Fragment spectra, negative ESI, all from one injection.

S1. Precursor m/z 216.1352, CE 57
{(54.033, 111), (87.055, 127), (88.040, 3328) C3H6NO2-, (97.076, 103), (127.087, 121), (144.114, 262) C6H14N3O- (C3H4O2 lost), (145.098, 154) C6H13N2O2- (C3H5NO lost), (155.118, 144) C8H15N2O- (CH3NO2 lost), (172.145, 1340) C8H18N3O- (CO2 lost), (216.135, 10000) C9H18N3O3- precursor}
-> Composition C9H18N3O3-; not identified further. May be an in-source fragment. (p = 1.00). Retention 3.0 min.

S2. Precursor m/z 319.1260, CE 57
{(74.024, 2129) C2H4NO2-, (87.055, 1190) C3H7N2O-, (104.034, 2051) C3H6NO3-, (127.051, 3582) C5H7N2O2-, (144.077, 1278) C5H10N3O2-, (184.073, 2720), (214.083, 1447) C8H12N3O4-, (232.094, 1235), (289.117, 2566), (319.126, 10000) C11H19N4O7- precursor}
-> Ion C11H19N4O7-, likely [M-H]- of C11H20N4O7; structure open. (p = 0.98). Retention 3.0 min.
Ranked candidates for C11H20N4O7 [M-H]-: 0.10 Ser-Gln-Ser, NC(=O)CCC(NC(=O)C(N)CO)C(=O)NC(CO)C(=O)O; 0.90 none of these

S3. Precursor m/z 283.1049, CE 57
{(81.045, 1781) C4H5N2-, (84.044, 1616) C4H6NO-, (93.045, 2013) C5H5N2-, (102.055, 2510) C4H8NO2-, (108.055, 1835) C5H6N3-, (127.050, 1527) C5H7N2O2-, (128.035, 7144) C5H6NO3-, (154.062, 8091) C6H8N3O2-, (265.094, 1694) C11H13N4O4- (H2O lost), (283.103, 10000) C11H15N4O5- precursor}
-> Composition C11H15N4O5-; not identified further. Likely class: Carboxylic acids and derivatives. (p = 1.00). Retention 3.0 min.

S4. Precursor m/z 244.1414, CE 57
{(87.055, 1189) C3H7N2O-, (88.040, 1437) C3H6NO2-, (131.132, 582), (158.130, 2993) C7H16N3O- (C2H2N2O2 lost), (202.118, 3755) C8H16N3O3- (CH2N2 lost), (227.115, 1243) C9H15N4O3- (NH3 lost), (244.142, 10000) C9H18N5O3- precursor}
-> Ion C9H18N5O3-, likely [M-H]- of C9H19N5O3; structure open. (p = 0.99). Retention 3.0 min.
Ranked candidates for C9H19N5O3 [M-H]-: 0.24 Arginylalanine, CC(NC(=O)C(N)CCCNC(=N)N)C(=O)O; 0.10 alanylarginine, CC(N)C(=O)NC(CCCN=C(N)N)C(=O)O; 0.66 none of these

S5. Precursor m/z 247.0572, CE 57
{(71.013, 629) C3H3O2-, (87.055, 602) C3H7N2O-, (88.039, 2190) C3H6NO2-, (113.035, 10000) C4H5N2O2-, (115.003, 2632) C4H3O4-, (131.046, 798) C4H7N2O3-, (132.029, 4487) C4H6NO4-, (168.030, 1148) C7H6NO4- (CH5NO3 lost), (185.056, 1393) C7H9N2O4- (CH2O3 lost), (229.046, 5518) C8H9N2O6- (H2O lost)}
-> Composition C8H11N2O7-; not identified further. (p = 1.00). Retention 3.0 min.

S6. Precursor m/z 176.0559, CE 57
{(102.055, 7134) C4H8NO2- (C2H2O3 lost), (104.035, 3284) C3H6NO3- (C3H4O2 lost), (114.055, 8569) C5H8NO2- (CH2O3 lost), (146.045, 10000) C5H8NO4- (CH2O lost), (160.178, 1740), (176.056, 9634) C6H10NO5- precursor}
-> Ion C6H10NO5-, likely [M-H]- of C6H11NO5; structure open. (p = 0.99). Retention 3.0 min.
Ranked candidates for C6H11NO5 [M-H]-: 0.05 3-hydroxy-2-[[(2S)-2-hydroxypropanoyl]amino]propanoic acid, CC(O)C(=O)NC(CO)C(=O)O (in silico); 0.05 CC(NC(CO)C(=O)O)C(=O)O (in silico); 0.04 2-(2,3-dihydroxypropylideneamino)-3-hydroxypropanoic acid, O=C(O)C(CO)N=CC(O)CO; 0.86 none of these

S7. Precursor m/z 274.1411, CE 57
{(102.055, 884) C4H8NO2-, (128.034, 3660) C5H6NO3-, (144.114, 1086) C6H14N3O-, (145.098, 6553) C6H13N2O2-, (186.161, 1160) C9H20N3O- (C2O4 lost), (212.141, 916) C10H18N3O2- (CH2O3 lost), (230.126, 837), (230.151, 1521) C10H20N3O3- (CO2 lost), (256.130, 1675) C11H18N3O4- (H2O lost), (274.141, 10000) C11H20N3O5- precursor}
-> Composition C11H20N3O5-; not identified further. Likely class: Carboxylic acids and derivatives. (p = 1.00). Retention 3.0 min.

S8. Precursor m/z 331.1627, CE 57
{(73.040, 1068) C2H5N2O-, (84.044, 1406) C4H6NO-, (102.055, 2308) C4H8NO2-, (128.035, 3179) C5H6NO3-, (146.045, 1611) C5H8NO4-, (186.161, 1525), (202.119, 2336) C8H16N3O3-, (238.120, 1687) C11H16N3O3- (C2H7NO3 lost), (313.154, 1289), (331.163, 10000) C13H23N4O6- precursor}
-> Ion C13H23N4O6-, likely [M-H]- of C13H24N4O6; structure open. (p = 0.92). Retention 3.0 min.
Ranked candidates for C13H24N4O6 [M-H]-: 0.49 Gly-Lys-Glu, NCCCCC(NC(=O)CN)C(=O)NC(CCC(=O)O)C(=O)O; 0.51 none of these

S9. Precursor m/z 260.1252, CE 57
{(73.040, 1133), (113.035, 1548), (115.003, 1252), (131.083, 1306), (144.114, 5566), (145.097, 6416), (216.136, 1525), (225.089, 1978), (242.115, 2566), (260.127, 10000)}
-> Not annotated. Retention 3.0 min.

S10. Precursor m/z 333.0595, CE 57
{(58.961, 443), (78.958, 10000) O3P-, (96.969, 829) H2O4P-, (152.995, 2627) C3H6O5P-, (171.005, 558) C3H8O6P-, (180.076, 463), (193.160, 477), (241.011, 1492) C6H10O8P- (C3H8O3 lost), (333.060, 6636) C9H18O11P- precursor}
-> Ion C9H18O11P-, likely [M-H]- of C9H19O11P; structure open. (p = 0.95). Retention 3.0 min.
Ranked candidates for C9H19O11P [M-H]-: 0.49 Glycerylphosphoinositol, O=P(O)(OCC(O)CO)OC1C(O)C(O)C(O)C(O)C1O; 0.07 O=P(O)(OCC(O)CO)OC1OC(CO)C(O)C(O)C1O; 0.03 O=P(O)(OC(CO)CO)OC1C(O)C(O)C(O)C(O)C1O (in silico); 0.41 none of these

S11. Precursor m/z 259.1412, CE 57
{(70.029, 1930) C3H4NO-, (78.958, 3491), (98.024, 1597) C4H4NO2-, (114.019, 2876) C4H4NO3-, (144.114, 2222) C6H14N3O-, (145.098, 5059) C6H13N2O2-, (241.130, 3335) C10H17N4O3- (H2O lost), (242.115, 2025), (259.142, 10000) C10H19N4O4- precursor}
-> Ion C10H19N4O4-, likely [M-H]- of C10H20N4O4; structure open. (p = 0.96). Retention 3.0 min.
Ranked candidates for C10H20N4O4 [M-H]-: 0.28 Lys-Asn, NCCCCC(N)C(=O)NC(CC(N)=O)C(=O)O; 0.15 Asparaginyl-Lysine, NCCCCC(NC(=O)C(N)CC(N)=O)C(=O)O; 0.57 none of these

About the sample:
Mass spectrometer: Thermo Q Exactive HF hybrid Orbitrap
Study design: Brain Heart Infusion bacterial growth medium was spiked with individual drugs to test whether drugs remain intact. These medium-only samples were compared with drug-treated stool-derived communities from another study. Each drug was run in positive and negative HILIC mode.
Run type: medium control
Dose: 20 µM
Material: bacterial growth medium
Medium: Brain Heart Infusion
Sample: sample source: bacterial growth media
Dataset: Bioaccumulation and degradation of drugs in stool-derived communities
